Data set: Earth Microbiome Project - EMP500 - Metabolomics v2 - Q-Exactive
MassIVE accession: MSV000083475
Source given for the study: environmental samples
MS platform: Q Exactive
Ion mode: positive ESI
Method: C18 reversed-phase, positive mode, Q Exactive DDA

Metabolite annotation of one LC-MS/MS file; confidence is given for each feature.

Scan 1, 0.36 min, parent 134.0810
Tall [>30%]: 58.066 [C3H8N+ (C2H4O3 lost)]	134.081 [precursor]
Medium [10-30%]: 62.060 [C2H8NO+ (C3H4O2 lost)]	72.081 [C4H10N+ (CH2O3 lost)]	116.071 [C5H10NO2+ (H2O lost)]	117.078
Short [<10%]: 73.029 [C3H5O2+ (C2H7NO lost)]	74.024	74.060
Annotation: Ion formula C5H12NO3+; adduct and structure open.

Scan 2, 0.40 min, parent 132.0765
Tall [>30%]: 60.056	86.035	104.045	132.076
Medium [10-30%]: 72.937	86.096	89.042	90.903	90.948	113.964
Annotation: Ion C4H10N3O2+, likely [M+H]+ of C4H9N3O2; structure open. Likely class: Carboxylic acids and derivatives.
Chance of each structure for C4H9N3O2 [M+H]+: CCOC(=O)NN=NC (in silico) (7%); ethyl N-(diaminomethylidene)carbamate, CCOC(=O)N=C(N)N (4%); CCOC(=O)NC=NN (in silico) (3%); not listed (86%)

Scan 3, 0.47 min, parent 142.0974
Tall [>30%]: 72.081 [C4H10N+ (C2H2N2O lost)]	142.097 [precursor]
Medium [10-30%]: 113.964	114.103 [C5H12N3+ (CO lost)]
Short [<10%]: 60.056	72.937	83.049	110.032	124.076	131.974
Annotation: Ion formula C6H12N3O+; adduct and structure open.
Chance of each structure for C6H11N3O [M+H]+: 2-imino-1,5,5-trimethylimidazolidin-4-one, CN1C(=N)NC(=O)C1(C)C (31%); not listed (69%)

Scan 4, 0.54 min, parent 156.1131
Tall [>30%]: 60.056	97.065 [C6H9O+ (CH5N3 lost)]	156.113 [precursor]
Medium [10-30%]: 56.050 [C3H6N+ (C4H8N2O lost)]	58.066 [C3H8N+ (C4H6N2O lost)]	96.081 [C6H10N+ (CH4N2O lost)]	98.072 [C4H8N3+ (C3H6O lost)]	114.091 [C6H12NO+ (CH2N2 lost)]	138.102 [C7H12N3+ (H2O lost)]
Short [<10%]: 110.071 [C5H8N3+ (C2H6O lost)]
Annotation: Ion formula C7H14N3O+; adduct and structure open.

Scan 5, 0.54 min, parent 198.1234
Tall [>30%]: 60.056	138.091 [C8H12NO+ (CH4N2O lost)]	180.113 [C9H14N3O+ (H2O lost)]	198.124 [precursor]
Medium [10-30%]: 156.102 [C8H14NO2+ (CH2N2 lost)]	162.103 [C9H12N3+ (2 H2O lost)]
Short [<10%]: 93.070 [C7H9+ (C2H7N3O2 lost)]	96.081 [C6H10N+ (C3H6N2O2 lost)]	110.096 [C7H12N+ (C2H4N2O2 lost)]	139.075 [C8H11O2+ (CH5N3 lost)]
Annotation: Ion formula C9H16N3O2+; adduct and structure open.

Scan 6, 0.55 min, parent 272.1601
Tall [>30%]: 60.056	272.160 [precursor]
Medium [10-30%]: 254.149 [C12H20N3O3+ (H2O lost)]
Short [<10%]: 50.065	52.075	109.065 [C7H9O+ (C5H13N3O3 lost)]	195.101 [C11H15O3+ (CH7N3O lost)]	236.139 [C12H18N3O2+ (2 H2O lost)]
Annotation: Ion formula C12H22N3O4+; adduct and structure open.

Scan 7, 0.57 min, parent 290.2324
Tall [>30%]: 102.091 [C5H12NO+ (C10H20O3 lost)]	146.117 [C7H16NO2+ (C8H16O2 lost)]	290.232 [precursor]
Medium [10-30%]: 106.086 [C4H12NO2+ (C11H20O2 lost)]
Short [<10%]: 60.056	73.029 [C3H5O2+]	123.117 [C9H15+ (C6H17NO4 lost)]	139.039	190.143 [C9H20NO3+ (C6H12O lost)]	274.977
Annotation: Ion formula C15H32NO4+; adduct and structure open.

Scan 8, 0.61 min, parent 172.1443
Tall [>30%]: 155.118 [C8H15N2O+ (NH3 lost)]	172.145 [precursor]
Medium [10-30%]: 56.050 [C3H6N+ (C5H12N2O lost)]	95.085 [C7H11+ (CH7N3O lost)]	112.112 [C7H14N+ (CH4N2O lost)]	130.123 [C7H16NO+ (CH2N2 lost)]	154.123
Short [<10%]: 69.070 [C5H9+ (C3H9N3O lost)]	85.028	148.977
Annotation: Ion formula C8H18N3O+; adduct and structure open.

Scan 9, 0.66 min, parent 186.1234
Tall [>30%]: 60.056	98.096 [C6H12N+ (C2H4N2O2 lost)]	168.113 [C8H14N3O+ (H2O lost)]	186.124 [precursor]
Medium [10-30%]: 81.070 [C6H9+ (C2H7N3O2 lost)]	98.035 [C3H4N3O+ (C5H12O lost)]	100.050 [C3H6N3O+ (C5H10O lost)]	114.066 [C4H8N3O+ (C4H8O lost)]	126.091 [C7H12NO+ (CH4N2O lost)]	140.081 [C6H10N3O+ (C2H6O lost)]
Annotation: Ion C8H16N3O2+, likely [M+H]+ of C8H15N3O2; structure open.

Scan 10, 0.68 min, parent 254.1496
Tall [>30%]: 60.056	166.134 [C9H16N3+ (C3H4O3 lost)]	170.117 [C9H16NO2+ (C3H4N2O lost)]	212.140 [C10H18N3O2+ (C2H2O lost)]	236.139 [C12H18N3O2+ (H2O lost)]
Medium [10-30%]: 110.071 [C5H8N3+ (C7H12O3 lost)]	135.080 [C9H11O+ (C3H9N3O2 lost)]	165.069	177.091 [C11H13O2+ (CH7N3O lost)]
Annotation: Ion formula probably C12H20N3O3+.

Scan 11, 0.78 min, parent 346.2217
Tall [>30%]: 102.091 [C5H12NO+]	346.223 [precursor]
Medium [10-30%]: 123.117 [C9H15+]
Short [<10%]: 60.056	98.922	128.107 [C7H14NO+]	179.146	249.188	274.720
Annotation: Ion C17H32NO6+, likely [M+H]+ of C17H31NO6; structure open.
Chance of each structure for C17H31NO6 [M+H]+: CC1(C)CC(OC(=O)CCC(=O)OCCO)CC(C)(C)N1CCO (in silico) (16%); CC1(C)CC(OCCOC(=O)CCC(=O)O)CC(C)(C)N1CCO (in silico) (5%); not listed (79%)

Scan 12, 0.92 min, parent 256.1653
Tall [>30%]: 256.165 [precursor]
Medium [10-30%]: 60.056	238.155 [C12H20N3O2+ (H2O lost)]
Short [<10%]: 96.055 [C4H6N3+ (C8H16O3 lost)]	97.065 [C6H9O+ (C6H13N3O2 lost)]	138.066 [C6H8N3O+ (C6H14O2 lost)]	154.134 [C8H16N3+ (C4H6O3 lost)]	161.096 [C11H13O+ (CH9N3O2 lost)]	179.107 [C11H15O2+ (CH7N3O lost)]	220.144 [C12H18N3O+ (2 H2O lost)]
Annotation: Ion C12H22N3O3+, likely [M+H]+ of C12H21N3O3; structure open.

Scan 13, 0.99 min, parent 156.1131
Tall [>30%]: 86.097 [C5H12N+ (C2H2N2O lost)]	156.113 [precursor]
Medium [10-30%]: 128.118 [C6H14N3+ (CO lost)]
Annotation: Ion C7H14N3O+, likely [M+H]+ of C7H13N3O; structure open.
Chance of each structure for C7H13N3O [M+H]+: 2-amino-4-butyl-1,4-dihydroimidazol-5-one, CCCCC1N=C(N)NC1=O (15%); 2-amino-4,4-diethyl-1H-imidazol-5-one, CCC1(CC)N=C(N)NC1=O (10%); 2-amino-4-(2-methylpropyl)-1,4-dihydroimidazol-5-one, CC(C)CC1N=C(N)NC1=O (5%); not listed (70%)

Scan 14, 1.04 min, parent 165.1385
Tall [>30%]: 148.112 [C10H14N+ (NH3 lost)]
Medium [10-30%]: 70.065 [C4H8N+ (C6H9N lost)]	165.139 [precursor]
Short [<10%]: 96.081 [C6H10N+ (C4H7N lost)]	122.096	123.080	147.080
Annotation: Ion C10H17N2+, likely [M+H]+ of C10H16N2; structure open.

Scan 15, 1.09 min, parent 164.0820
Tall [>30%]: 105.033 [C7H5O+ (CH5N3 lost)]
Medium [10-30%]: 106.037	164.081 [precursor]
Short [<10%]: 61.040	122.060 [C7H8NO+ (CH2N2 lost)]
Annotation: Ion C8H10N3O+, likely [M+H]+ of C8H9N3O; structure open. Likely class: Benzene and substituted derivatives.
Chance of each structure for C8H9N3O [M+H]+: N-(diaminomethylidene)benzamide, NC(N)=NC(=O)c1ccccc1 (48%); not listed (52%)

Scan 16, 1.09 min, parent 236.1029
Tall [>30%]: 112.051 [C4H6N3O+ (C7H8O2 lost)]	236.103 [precursor]
Medium [10-30%]: 131.085 [C10H11+ (CH3N3O3 lost)]	149.060 [C9H9O2+ (C2H5N3O lost)]	166.086 [C9H12NO2+ (C2H2N2O lost)]	194.080 [C10H12NO3+ (CH2N2 lost)]
Short [<10%]: 60.056	138.104	162.055 [C9H8NO2+ (C2H6N2O lost)]	208.108 [C10H14N3O2+ (CO lost)]
Annotation: Ion C11H14N3O3+, likely [M+H]+ of C11H13N3O3; structure open.

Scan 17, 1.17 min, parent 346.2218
Tall [>30%]: 102.091 [C5H12NO+]	346.224 [precursor]
Medium [10-30%]: 123.117 [C9H15+]	146.117 [C7H16NO2+]
Short [<10%]: 50.011	62.060 [C2H8NO+]	81.070 [C6H9+]	106.086 [C4H12NO2+]	145.049 [C6H9O4+]	274.996
Annotation: Ion C17H32NO6+, likely [M+H]+ of C17H31NO6; structure open.
Chance of each structure for C17H31NO6 [M+H]+: CC1(C)CC(OC(=O)CCC(=O)OCCO)CC(C)(C)N1CCO (in silico) (16%); CC1(C)CC(OCCOC(=O)CCC(=O)O)CC(C)(C)N1CCO (in silico) (5%); not listed (79%)

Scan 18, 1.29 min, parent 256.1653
Tall [>30%]: 60.056	256.165 [precursor]
Medium [10-30%]: 238.155 [C12H20N3O2+ (H2O lost)]
Short [<10%]: 83.049 [C5H7O+ (C7H15N3O2 lost)]	97.065 [C6H9O+ (C6H13N3O2 lost)]	111.044 [C6H7O2+ (C6H15N3O lost)]	112.051 [C4H6N3O+ (C8H16O2 lost)]	121.065 [C8H9O+ (C4H13N3O2 lost)]	196.133 [C11H18NO2+ (CH4N2O lost)]	220.144 [C12H18N3O+ (2 H2O lost)]
Annotation: Ion formula C12H22N3O3+; adduct and structure open.

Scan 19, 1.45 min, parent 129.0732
Tall [>30%]: 87.026 [C4H7S+ (C3H6 lost)]	95.085 [C7H11+ (H2S lost)]
Medium [10-30%]: 67.055 [C5H7+ (C2H6S lost)]	69.070 [C5H9+ (C2H4S lost)]	73.011 [C3H5S+ (C4H8 lost)]	129.073 [precursor]
Short [<10%]: 55.055 [C4H7+ (C3H6S lost)]	70.942	93.070	97.008
Annotation: Ion formula C7H13S+; adduct and structure open.

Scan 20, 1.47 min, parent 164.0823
Tall [>30%]: 105.033 [C7H5O+ (CH5N3 lost)]	106.037
Medium [10-30%]: 164.081 [precursor]
Short [<10%]: 61.040	95.049	95.086	113.964	122.060 [C7H8NO+ (CH2N2 lost)]	137.096	147.081
Annotation: Ion C8H10N3O+, likely [M+H]+ of C8H9N3O; structure open.
Chance of each structure for C8H9N3O [M+H]+: N-(diaminomethylidene)benzamide, NC(N)=NC(=O)c1ccccc1 (48%); not listed (52%)
